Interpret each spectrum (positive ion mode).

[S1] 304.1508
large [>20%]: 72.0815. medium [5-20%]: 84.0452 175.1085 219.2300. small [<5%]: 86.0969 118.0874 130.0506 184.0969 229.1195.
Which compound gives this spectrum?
C12H22N3O6+; most likely C12H21N3O6 as [M+H]+. No structure assigned. Class: Carboxylic acids and derivatives. Estimated probability 0.99. tR 1.3 min.
Assigned peaks: 175.1085 C7H15N2O3+; 84.0452 C4H6NO+; 72.0815 C4H10N+
Structure candidates for C12H21N3O6 [M+H]+, most likely first: gamma-Glu-Val-Gly, CC(C)C(NC(=O)CCC(N)C(=O)O)C(=O)NCC(=O)O 0.19; none of these 0.81

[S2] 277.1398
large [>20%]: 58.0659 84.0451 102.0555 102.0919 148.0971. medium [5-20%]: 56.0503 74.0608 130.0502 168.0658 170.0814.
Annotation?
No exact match. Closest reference: gamma-Glutamylleucine, CC(C)CC(NC(=O)CCC(N)C(=O)O)C(=O)O ([M+H]+ 261.1445), shifted by +15.9949 (+O). That gives C11H20N2O6 ([M+H]+). The scaffold is a hypothesis. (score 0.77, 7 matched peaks). tR 1.3 min.
Assigned peaks: 148.0971 C6H14NO3+; 130.0502 C5H8NO3+; 102.0919 C5H12NO+; 102.0555 C4H8NO2+; 84.0451 C4H6NO+; 56.0503 C3H6N+

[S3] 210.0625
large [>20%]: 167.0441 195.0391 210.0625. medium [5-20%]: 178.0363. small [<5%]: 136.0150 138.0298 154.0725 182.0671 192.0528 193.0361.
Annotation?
C7H8N5O3+; most likely C7H7N5O3 as [M+H]+. No structure assigned. Class: Pteridines and derivatives. Estimated probability 0.98. tR 1.3 min.
Assigned peaks: 210.0625 precursor; 195.0391 C6H5N5O3+•; 193.0361 C7H5N4O3+; 192.0528 C7H6N5O2+; 182.0671 C6H8N5O2+; 178.0363 C6H4N5O2+; 167.0441 C5H5N5O2+•; 154.0725 C5H8N5O+; 138.0298 C5H4N3O2+
Structure candidates for C7H7N5O3 [M+H]+, most likely first: COc1nc(N)nc2nc(O)c(O)nc12 (in silico) 0.14; COc1nc2c(O)nc(N)nc2nc1O (in silico) 0.06; none of these 0.80

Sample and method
Sample origin: Synechococcus elongatus
Acquired on: Q Exactive HF
Preparation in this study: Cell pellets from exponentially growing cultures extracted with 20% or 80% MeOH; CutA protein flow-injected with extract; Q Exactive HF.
Sample metadata: treatment: CutA protein flow injection; extract: 80% methanol; genotype: wild type
Dataset: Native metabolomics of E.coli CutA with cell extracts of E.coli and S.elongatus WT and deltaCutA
